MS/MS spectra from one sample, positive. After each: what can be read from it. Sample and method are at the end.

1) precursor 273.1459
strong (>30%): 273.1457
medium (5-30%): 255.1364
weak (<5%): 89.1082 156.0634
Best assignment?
The ion is C15H22NaO3+. Retention time: 276 s.
Fragment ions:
- 273.1457 C15H22NaO3+ (precursor)
- 255.1364 C15H20NaO2+ (H2O lost)

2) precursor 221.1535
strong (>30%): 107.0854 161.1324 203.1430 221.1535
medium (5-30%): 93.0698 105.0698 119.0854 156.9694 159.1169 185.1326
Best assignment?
The ion is C14H21O2+. Retention time: 305 s.
Fragment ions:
- 221.1535 C14H21O2+ (precursor)
- 203.1430 C14H19O+ (H2O lost)
- 185.1326 C14H17+ (2 H2O lost)
- 161.1324 C12H17+ (C2H4O2 lost)
- 159.1169 C12H15+ (C2H6O2 lost)
- 119.0854 C9H11+
- 107.0854 C8H11+
- 105.0698 C8H9+
- 93.0698 C7H9+

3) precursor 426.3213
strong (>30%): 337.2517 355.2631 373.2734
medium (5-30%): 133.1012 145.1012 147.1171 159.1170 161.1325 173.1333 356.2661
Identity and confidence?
Formula C24H40O5, ion [M+NH4]+. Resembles cholic acid (CC(CCC(=O)O)C1CCC2C3C(O)CC4CC(O)CCC4(C)C3CC(O)C12C) but not peak for peak; possibly an isomer. (Steroids and steroid derivatives). Retention time: 271 s.
Fragment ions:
- 373.2734 C24H37O3+ (2 H2O + NH3 lost)
- 355.2631 C24H35O2+ (H9NO3 lost)
- 337.2517 C24H33O+ (H11NO4 lost)
- 173.1333 C13H17+
- 161.1325 C12H17+
- 159.1170 C12H15+
- 147.1171 C11H15+
- 145.1012 C11H13+
- 133.1012 C10H13+

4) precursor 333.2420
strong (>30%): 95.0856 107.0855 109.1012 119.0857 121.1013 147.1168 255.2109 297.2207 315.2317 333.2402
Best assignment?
Likely formula C21H32O3 ([M+H]+, ion C21H33O3+). Retention time: 301 s.
Fragment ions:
- 333.2402 C21H33O3+ (precursor)
- 315.2317 C21H31O2+ (H2O lost)
- 297.2207 C21H29O+ (2 H2O lost)
- 255.2109 C19H27+ (C2H6O3 lost)
- 147.1168 C11H15+
- 121.1013 C9H13+
- 119.0857 C9H11+
- 109.1012 C8H13+
- 107.0855 C8H11+
- 95.0856 C7H11+
Ranked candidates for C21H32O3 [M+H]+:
- Alfaxalone, CC(=O)C1CCC2C3CCC4CC(O)CCC4(C)C3C(=O)CC12C, p=0.24
- CC(=O)C1CCC2C3CCC4CCC(O)CC4(C)C3C(=O)CC12C, p=0.06
- CC(=O)C1CCC2C3CCC4CCCC(O)C4(C)C3C(=O)CC12C, p=0.05
- CC(=O)C1CCC2C3CCC4CC(O)C(=O)CC4(C)C3CCC12C, p=0.05
- CC(=O)C1CCC2(C)C(CCC3C4CCC(=O)OC4(C)CCC32)C1 (in silico), p=0.03
- none of these, p=0.57

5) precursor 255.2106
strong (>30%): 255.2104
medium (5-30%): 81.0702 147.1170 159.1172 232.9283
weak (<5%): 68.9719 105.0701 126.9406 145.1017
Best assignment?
Best ion formula, uncertain: C19H27+. Retention time: 267 s.
Fragment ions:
- 255.2104 C19H27+ (precursor)
- 159.1172 C12H15+ (C7H12 lost)
- 147.1170 C11H15+
- 145.1017 C11H13+
- 105.0701 C8H9+
- 81.0702 C6H9+

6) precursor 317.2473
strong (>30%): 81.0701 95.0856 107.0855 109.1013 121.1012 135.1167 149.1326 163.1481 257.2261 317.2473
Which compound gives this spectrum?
The ion is C21H33O2+. Retention time: 291 s.
Fragment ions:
- 317.2473 C21H33O2+ (precursor)
- 257.2261 C19H29+ (C2H4O2 lost)
- 163.1481 C12H19+
- 149.1326 C11H17+
- 135.1167 C10H15+
- 121.1012 C9H13+
- 109.1013 C8H13+
- 107.0855 C8H11+
- 95.0856 C7H11+
- 81.0701 C6H9+

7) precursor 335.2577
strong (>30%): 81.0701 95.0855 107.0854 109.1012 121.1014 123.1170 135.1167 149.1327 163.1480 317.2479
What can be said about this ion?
The ion is C21H35O3+. Retention time: 292 s.
Fragment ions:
- 317.2479 C21H33O2+ (H2O lost)
- 163.1480 C12H19+
- 149.1327 C11H17+
- 135.1167 C10H15+
- 123.1170 C9H15+
- 121.1014 C9H13+
- 109.1012 C8H13+
- 107.0854 C8H11+
- 95.0855 C7H11+
- 81.0701 C6H9+

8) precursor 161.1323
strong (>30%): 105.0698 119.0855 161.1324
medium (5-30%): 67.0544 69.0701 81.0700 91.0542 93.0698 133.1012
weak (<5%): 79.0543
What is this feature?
The ion is C12H17+. Retention time: 304 s.
Fragment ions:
- 161.1324 C12H17+ (precursor)
- 133.1012 C10H13+ (C2H4 lost)
- 119.0855 C9H11+ (C3H6 lost)
- 105.0698 C8H9+ (C4H8 lost)
- 93.0698 C7H9+ (C5H8 lost)
- 91.0542 C7H7+ (C5H10 lost)
- 81.0700 C6H9+ (C6H8 lost)
- 79.0543 C6H7+ (C6H10 lost)
- 69.0701 C5H9+ (C7H8 lost)
- 67.0544 C5H7+ (C7H10 lost)

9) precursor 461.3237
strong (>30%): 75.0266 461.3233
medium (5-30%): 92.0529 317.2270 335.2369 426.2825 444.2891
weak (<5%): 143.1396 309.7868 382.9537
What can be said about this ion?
Unassigned. Retention time: 287 s.

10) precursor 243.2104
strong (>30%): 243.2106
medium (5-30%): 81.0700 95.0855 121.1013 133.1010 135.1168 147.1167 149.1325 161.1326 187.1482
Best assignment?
The ion is C18H27+. Retention time: 306 s.
Fragment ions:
- 243.2106 C18H27+ (precursor)
- 187.1482 C14H19+ (C4H8 lost)
- 161.1326 C12H17+ (C6H10 lost)
- 149.1325 C11H17+ (C7H10 lost)
- 147.1167 C11H15+ (C7H12 lost)
- 135.1168 C10H15+
- 133.1010 C10H13+
- 121.1013 C9H13+
- 95.0855 C7H11+
- 81.0700 C6H9+

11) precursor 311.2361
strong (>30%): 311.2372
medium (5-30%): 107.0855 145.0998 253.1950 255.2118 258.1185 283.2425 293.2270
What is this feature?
The ion is C22H31O+. Retention time: 275 s.
Fragment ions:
- 311.2372 C22H31O+ (precursor)
- 293.2270 C22H29+ (H2O lost)
- 283.2425 C21H31+ (CO lost)
- 253.1950 C19H25+ (C3H6O lost)
- 107.0855 C8H11+

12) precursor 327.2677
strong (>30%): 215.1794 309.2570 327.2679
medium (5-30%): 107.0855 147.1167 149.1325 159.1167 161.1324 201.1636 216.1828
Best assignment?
The ion is C23H35O+. Class: Steroids and steroid derivatives. Retention time: 307 s.
Fragment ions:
- 327.2679 C23H35O+ (precursor)
- 309.2570 C23H33+ (H2O lost)
- 215.1794 C16H23+
- 201.1636 C15H21+
- 161.1324 C12H17+
- 159.1167 C12H15+
- 149.1325 C11H17+
- 147.1167 C11H15+
- 107.0855 C8H11+

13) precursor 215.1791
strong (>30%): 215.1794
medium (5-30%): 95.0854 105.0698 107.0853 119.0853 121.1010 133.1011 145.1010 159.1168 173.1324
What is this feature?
The ion is C16H23+. Retention time: 306 s.
Fragment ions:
- 215.1794 C16H23+ (precursor)
- 173.1324 C13H17+ (C3H6 lost)
- 159.1168 C12H15+ (C4H8 lost)
- 145.1010 C11H13+ (C5H10 lost)
- 133.1011 C10H13+ (C6H10 lost)
- 121.1010 C9H13+ (C7H10 lost)
- 119.0853 C9H11+ (C7H12 lost)
- 107.0853 C8H11+
- 105.0698 C8H9+
- 95.0854 C7H11+

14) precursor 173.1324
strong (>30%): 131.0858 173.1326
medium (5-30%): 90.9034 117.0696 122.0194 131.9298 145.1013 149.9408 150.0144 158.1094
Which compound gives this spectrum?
The ion is C13H17+. Retention time: 275 s.
Fragment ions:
- 173.1326 C13H17+ (precursor)
- 158.1094 C12H14+•
- 145.1013 C11H13+ (C2H4 lost)
- 131.0858 C10H11+ (C3H6 lost)
- 117.0696 C9H9+ (C4H8 lost)
Ranked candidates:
- 1,4,4-trimethyl-2,3-dihydronaphthalen-1-ol, CC1(C)CCC(C)(O)c2ccccc21 as [M+H-H2O]+, p=0.18
- 1,1,6-Trimethyl-1,2-dihydronaphthalene, Cc1ccc2c(c1)C=CCC2(C)C as [M+H]+, p=0.06
- 2-(5,6,7,8-tetrahydronaphthalen-2-yl)propan-2-ol, CC(C)(O)c1ccc2c(c1)CCCC2 as [M+H-H2O]+, p=0.05
- none of these, p=0.71

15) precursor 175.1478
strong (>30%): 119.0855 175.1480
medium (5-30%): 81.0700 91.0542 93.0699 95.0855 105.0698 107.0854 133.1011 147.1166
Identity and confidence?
The ion is C13H19+. Retention time: 305 s.
Fragment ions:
- 175.1480 C13H19+ (precursor)
- 147.1166 C11H15+ (C2H4 lost)
- 133.1011 C10H13+ (C3H6 lost)
- 119.0855 C9H11+ (C4H8 lost)
- 107.0854 C8H11+ (C5H8 lost)
- 105.0698 C8H9+ (C5H10 lost)
- 95.0855 C7H11+ (C6H8 lost)
- 93.0699 C7H9+ (C6H10 lost)
- 91.0542 C7H7+ (C6H12 lost)
- 81.0700 C6H9+ (C7H10 lost)

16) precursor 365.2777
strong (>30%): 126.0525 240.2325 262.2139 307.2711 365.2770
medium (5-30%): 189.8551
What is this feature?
Lauramidopropyl betaine, CCCCCCCCCCCC(=O)NCCC[N+](C)(C)CC(=O)[O-] or a close isomer (C19H38N2O3, [M+Na]+). Class: Carboxylic acids and derivatives. Retention time: 295 s.
Fragment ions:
- 365.2770 C19H38N2NaO3+ (precursor)
- 307.2711 C17H36N2NaO+ (C2H2O2 lost)
- 262.2139 C15H29NNaO+
- 240.2325 C15H30NO+
- 126.0525 C4H9NNaO2+
Ranked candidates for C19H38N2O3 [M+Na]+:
- Lauramidopropyl betaine, CCCCCCCCCCCC(=O)NCCC[N+](C)(C)CC(=O)[O-], p=0.94
- none of these, p=0.06

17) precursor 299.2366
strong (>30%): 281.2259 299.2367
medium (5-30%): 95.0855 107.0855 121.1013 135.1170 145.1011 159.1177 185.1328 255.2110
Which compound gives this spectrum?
The ion is C21H31O+. Class: Steroids and steroid derivatives. Retention time: 293 s.
Fragment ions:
- 299.2367 C21H31O+ (precursor)
- 281.2259 C21H29+ (H2O lost)
- 255.2110 C19H27+ (C2H4O lost)
- 185.1328 C14H17+
- 159.1177 C12H15+
- 145.1011 C11H13+
- 135.1170 C10H15+
- 121.1013 C9H13+
- 107.0855 C8H11+
- 95.0855 C7H11+

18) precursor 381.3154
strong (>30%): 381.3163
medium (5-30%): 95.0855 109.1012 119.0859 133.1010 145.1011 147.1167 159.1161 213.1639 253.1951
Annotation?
The ion is C27H41O+. Class: Steroids and steroid derivatives. Retention time: 302 s.
Fragment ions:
- 381.3163 C27H41O+ (precursor)
- 253.1951 C19H25+
- 213.1639 C16H21+
- 159.1161 C12H15+
- 147.1167 C11H15+
- 145.1011 C11H13+
- 133.1010 C10H13+
- 119.0859 C9H11+
- 109.1012 C8H13+
- 95.0855 C7H11+

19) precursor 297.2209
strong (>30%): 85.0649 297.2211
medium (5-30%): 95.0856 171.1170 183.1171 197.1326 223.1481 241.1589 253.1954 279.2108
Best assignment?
The ion is C21H29O+. Retention time: 302 s.
Fragment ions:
- 297.2211 C21H29O+ (precursor)
- 279.2108 C21H27+ (H2O lost)
- 253.1954 C19H25+ (C2H4O lost)
- 241.1589 C17H21O+ (C4H8 lost)
- 223.1481 C17H19+ (C4H10O lost)
- 197.1326 C15H17+
- 183.1171 C14H15+
- 171.1170 C13H15+
- 95.0856 C7H11+
- 85.0649 C5H9O+

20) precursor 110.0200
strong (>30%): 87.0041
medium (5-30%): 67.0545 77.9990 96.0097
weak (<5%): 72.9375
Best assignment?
Not annotated. Retention time: 278 s.

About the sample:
Organism or sample type: Rattus
Mass spectrometer: Q Exactive
Preparation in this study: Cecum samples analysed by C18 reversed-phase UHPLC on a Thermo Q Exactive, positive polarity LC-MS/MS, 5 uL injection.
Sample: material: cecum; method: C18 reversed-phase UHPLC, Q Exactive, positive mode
Title: SEED - Rat Cecum
Repository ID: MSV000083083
